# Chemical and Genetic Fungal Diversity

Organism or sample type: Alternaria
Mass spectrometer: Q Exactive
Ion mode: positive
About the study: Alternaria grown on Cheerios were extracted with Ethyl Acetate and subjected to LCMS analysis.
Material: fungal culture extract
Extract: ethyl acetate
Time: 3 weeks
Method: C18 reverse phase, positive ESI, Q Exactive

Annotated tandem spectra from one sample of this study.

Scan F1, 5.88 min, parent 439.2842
strong (>30%): 439.2844 [precursor] 283.1695 [C19H23O2+] 284.1768 [C19H24O2+•] 285.1842 [C19H25O2+] 109.1013 [C8H13+]
medium (5-30%): 421.2737 [C28H37O3+ loss of H2O] 99.0806 [C6H11O+] 155.1067 [C9H15O2+] 393.2797 [C27H37O2+ loss of CH2O2] 245.1540 [C16H21O2+] 365.2476 [C25H33O2+ loss of C3H6O2] 121.1013 81.0700 [C6H9+] 147.1170 [C11H15+] 267.1746 [C19H23O+] 95.0857 [C7H11+] 295.1695 [C20H23O2+] 137.0598 [C8H9O2+] 173.0963 [C12H13O+] 69.0700 [C5H9+] 311.2006 [C21H27O2+] 137.0962 [C9H13O+] 225.1277 [C16H17O+] 269.1541 [C18H21O2+] 107.0857 [C8H11+] 403.2636 [C28H35O2+ loss of 2 H2O] 309.1853 [C21H25O2+] 281.1539 [C19H21O2+] 145.1013 [C11H13+] 213.1274 [C15H17O+] 135.1170 [C10H15+] 297.1853 [C20H25O2+] 227.1429 [C16H19O+] 422.2777 323.2007 [C22H27O2+] 189.0913 [C12H13O2+]
Annotation: Composition C28H39O4+; not identified further.

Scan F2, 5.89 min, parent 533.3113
strong (>30%): 271.2058 [C19H27O+] 161.1325 [C12H17+]
medium (5-30%): 233.0445 [C12H9O5+] 273.0759 [C15H13O5+] 269.1901 [C19H25O+] 123.1169 [C9H15+] 411.2897 [C27H39O3+] 95.0492 [C6H7O+] 121.0649 [C8H9O+] 272.2093 165.0910 [C10H13O2+] 179.1068 [C11H15O2+] 109.0648 [C7H9O+] 81.0699 [C6H9+] 123.0804 [C8H11O+] 533.3099 [precursor] 515.2993 [C30H43O7+ loss of H2O] 488.3304 95.0855 [C7H11+] 355.2636 [C24H35O2+] 159.1168 [C12H15+] 255.0658 [C15H11O4+] 253.1954 [C19H25+] 127.0324 457.2579 [C27H37O6+ loss of C3H8O2]
weak (<5%): 107.0855 [C8H11+] 121.1014 147.1170 [C11H15+] 145.1012 [C11H13+] 497.2906 [C30H41O6+ loss of 2 H2O] 245.1905 [C17H25O+] 119.0856 429.3040 159.0653 109.1013 373.1996
Annotation: Ion formula probably C30H45O8+.

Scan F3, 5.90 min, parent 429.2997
strong (>30%): 271.2058 [C19H27O+] 161.1325 [C12H17+]
medium (5-30%): 269.1901 [C19H25O+] 429.2993 [precursor] 411.2888 [C27H39O3+ loss of H2O] 251.1795 [C19H23+] 272.2090 85.0648 [C5H9O+] 412.2874 101.0598 [C5H9O2+] 113.0597 [C6H9O2+] 123.0805 [C8H11O+] 253.1951 [C19H25+] 214.1074
weak (<5%): 393.2785 [C27H37O2+ loss of 2 H2O] 159.1169 [C12H15+] 213.1640 [C16H21+] 410.2759 95.0855 270.1936 157.1012 107.0855 109.0648 121.1012 162.1359 145.1012 287.2007 67.0544 231.1748 95.0492 119.0856 109.1013 353.2473 161.0966 147.1169 267.1751
Annotation: Composition C27H41O4+; not identified further.

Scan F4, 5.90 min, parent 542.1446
strong (>30%): 506.1234 [C30H20NO7+ loss of 2 H2O] 524.1341 [C30H22NO8+ loss of H2O] 509.1104 [C29H19NO8+•] 542.1464 [precursor] 527.1214 [C29H21NO9+•]
medium (5-30%): 499.0648 507.1273 500.0692 525.1396 510.1143 498.0578 514.0848
weak (<5%): 513.0807 528.1253 471.0688 496.1385 395.1140 480.1443 484.0427
Annotation: Composition C30H24NO9+; not identified further.

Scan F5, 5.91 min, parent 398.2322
strong (>30%): 210.1126 [C11H16NO3+] 398.2334 [precursor] 370.2379 [C23H32NO3+ loss of CO] 161.1325 [C12H17+] 253.1952 [C19H25+] 105.0700 [C8H9+] 227.1795 [C17H23+]
medium (5-30%): 166.0863 [C9H12NO2+] 380.2220 [C24H30NO3+ loss of H2O] 188.0555 229.1953 [C17H25+] 84.0444 [C4H6NO+] 173.1325 [C13H17+] 354.2063 [C22H28NO3+ loss of C2H4O] 159.1169 [C12H15+] 147.1169 [C11H15+] 336.1962 [C22H26NO2+ loss of C2H6O2] 135.0441 [C8H7O2+] 255.1744 [C18H23O+] 81.0700 [C6H9+] 187.1481 [C14H19+] 192.1019 [C11H14NO2+] 152.0343 [C7H6NO3+] 201.1639 [C15H21+] 138.0551 [C7H8NO2+] 371.2415 326.2111 [C21H28NO2+ loss of C3H4O2] 237.1637 [C18H21+] 187.1119 [C13H15O+] 157.1013 [C12H13+] 304.1543 [C17H22NO4+ loss of C7H10] 170.0449 [C7H8NO4+] 69.0700 [C5H9+] 119.0856 [C9H11+] 254.1985 102.0551 [C4H8NO2+]
Annotation: Ion C24H32NO4+, likely [M+H]+ of C24H31NO4; structure open.
Possible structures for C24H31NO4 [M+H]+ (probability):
  0.10 Altercrasin E, CC=CC1C=C2C=CC3CC(C)CCC3C2(C)C(=O)C12C(=O)NC(C(C)O)C2=O
  0.10 CC=CC=CC1C=CC2CC(C)C=CC2C1(C)C(O)=C1C(=O)NC(C(C)O)C1=O (in silico)
  0.80 none of these

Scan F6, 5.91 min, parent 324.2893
strong (>30%): 306.2792 [C20H36NO+ loss of H2O] 324.2898 [precursor]
medium (5-30%): 62.0603 [C2H8NO+] 307.2831 288.2688 [C20H34N+ loss of 2 H2O] 60.0447 [C2H6NO+] 74.0601 [C3H8NO+] 81.0700 [C6H9+] 95.0856 [C7H11+] 93.0700 [C7H9+] 107.0856 [C8H11+] 243.1326
weak (<5%): 69.0700 [C5H9+] 67.0544 [C5H7+] 278.2841 [C19H36N+ loss of CH2O2] 109.1013 [C8H13+] 276.2684 [C19H34N+ loss of CH4O2] 138.0915 [C8H12NO+] 94.0652 121.1012 135.1169 83.0856 57.0702 97.1013 282.2785 56.0499 105.0699 71.0856 133.1012 110.0603 119.0856 82.0653 124.0756
Annotation: Composition C20H38NO2+; not identified further.

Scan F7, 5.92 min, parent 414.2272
strong (>30%): 119.0856 [C9H11+]
medium (5-30%): 164.0706 [C9H10NO2+] 271.2058 [C19H27O+] 226.1075 [C11H16NO4+] 253.1954 [C19H25+] 414.2280 [precursor] 161.1325 [C12H17+] 182.0813 [C9H12NO3+]
weak (<5%): 105.0700 [C8H9+] 386.2323 [C23H32NO4+ loss of CO] 328.1909 225.1638 58.0654 224.0916 166.0862 159.1170 370.2013 180.0657 211.1480 144.0657 368.2218 253.1591 163.1483 107.0855 157.1013
Annotation: Composition C24H32NO5+; not identified further.

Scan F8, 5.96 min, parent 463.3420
strong (>30%): 69.0700 [C5H9+] 445.0999 83.0856 [C6H11+]
medium (5-30%): 445.3373 95.0855 [C7H11+] 107.0856 [C8H11+] 57.0702 [C4H9+] 427.3280 81.0699 [C6H9+] 109.1013 [C8H13+] 301.1793 119.0854 [C9H11+] 125.1326 [C9H17+] 121.1013 135.1169 [C10H15+] 409.3129 285.1844 445.2170 255.0660 427.0853 147.1169 [C11H15+] 249.2217 [C17H29O+] 283.1707 214.1072 93.0700 [C7H9+] 139.0753 [C8H11O2+] 319.1918 303.1965 [C19H27O3+] 267.1748 67.0544 [C5H7+] 123.1169 [C9H15+] 125.0963 [C8H13O+] 105.0701 [C8H9+] 256.0711 111.1169 [C8H15+] 161.1325 [C12H17+]
Annotation: Composition C28H47O5+; not identified further. Likely class: Steroids and steroid derivatives.

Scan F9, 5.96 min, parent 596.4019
strong (>30%): 72.0808 [C4H10N+] 86.0964 [C5H12N+] 295.2015 [C16H27N2O3+]
medium (5-30%): 408.2855 [C22H38N3O4+] 313.2121 [C16H29N2O4+] 497.3328 [C25H45N4O6+ loss of C5H9NO] 426.2961 [C22H40N3O5+] 185.1286 [C9H17N2O2+] 267.2067 [C15H27N2O2+] 479.3225 [C25H43N4O5+] 189.1234 [C8H17N2O3+] 213.1598 [C11H21N2O2+] 196.1333 [C11H18NO2+] 596.4021 [precursor] 185.1647 [C10H21N2O+] 214.1439 [C11H20NO3+] 168.1383 [C10H18NO+] 157.1335 [C8H17N2O+]
weak (<5%): 401.2757 [C19H37N4O5+] 302.2076 [C14H28N3O4+] 284.1970 [C14H26N3O3+] 118.0863 [C5H12NO2+] 296.2046 409.2885 380.2913 568.4067 55.0546 143.1180 384.2487 498.3358 112.0757 314.2155 483.3179 239.1756 427.2994 211.1803
Annotation: Composition C30H54N5O7+; not identified further. Likely class: Peptidomimetics.

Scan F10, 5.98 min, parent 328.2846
strong (>30%): 74.0601 [C3H8NO+]
medium (5-30%): 109.1013 [C8H13+] 311.2029 328.2857 [precursor] 60.0447 [C2H6NO+] 268.2636 [C17H34NO+ loss of C2H4O2] 293.1918
weak (<5%): 181.1045 81.0699 [C6H9+] 95.0856 67.0544 147.1169 189.1639 107.0856 69.0700 83.0856 145.1012 119.0855 95.0492 133.1013 56.0498 123.0442 141.0548
Annotation: Composition C19H38NO3+; not identified further.

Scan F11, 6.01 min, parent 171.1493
strong (>30%): 171.1493 [precursor] 89.0710 [C3H9N2O+ loss of C6H10]
medium (5-30%): 72.0445 [C3H6NO+ loss of C6H13N] 130.0500 84.0445 [C4H6NO+ loss of C5H13N] 83.0856 [C6H11+ loss of C3H8N2O] 69.0336 [C4H5O+]
weak (<5%): 57.0702 [C4H9+] 148.9771 153.0912 109.1013 [C8H13+ loss of CH6N2O] 55.0546 [C4H7+] 115.0391 125.0597 81.0700 100.1120 102.0185 69.0699 111.0443 111.0805 130.0865 143.0860 153.0552 125.0960 67.0544 107.0856 154.0857 126.0914 97.0648 93.0701
Annotation: Ion C9H19N2O+, likely [M+H]+ of C9H18N2O; structure open.
Possible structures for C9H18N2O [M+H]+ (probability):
  0.14 3-Cyclohexyl-1,1-dimethylurea, CN(C)C(=O)NC1CCCCC1
  0.86 none of these

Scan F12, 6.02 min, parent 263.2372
strong (>30%): 263.2370 [precursor] 95.0855 [C7H11+] 81.0699 [C6H9+] 109.1012 [C8H13+] 245.2264 [C18H29+ loss of H2O] 67.0544 [C5H7+]
medium (5-30%): 123.1168 [C9H15+] 121.1012 133.1012 [C10H13+] 165.1638 [C12H21+ loss of C6H10O] 83.0855 [C6H11+] 161.1325 [C12H17+] 93.0699 [C7H9+] 107.0855 [C8H11+] 135.1169 [C10H15+] 149.1325 [C11H17+] 163.1481 [C12H19+] 151.1482 [C11H19+] 137.1326 [C10H17+] 147.1168 [C11H15+] 57.0702 [C4H9+] 69.0700 [C5H9+] 175.1482 [C13H19+ loss of C5H12O] 119.0856 [C9H11+] 97.1012 [C7H13+] 71.0856 [C5H11+] 79.0542 [C6H7+] 97.0648 [C6H9O+] 91.0542 [C7H7+] 105.0699 [C8H9+] 99.0805 [C6H11O+] 179.1794 [C13H23+ loss of C5H8O] 189.1640 [C14H21+ loss of C4H10O]
weak (<5%): 55.0546 [C4H7+] 246.2299 85.1012 [C6H13+]
Annotation: Composition C18H31O+; not identified further. Likely class: Fatty Acyls.
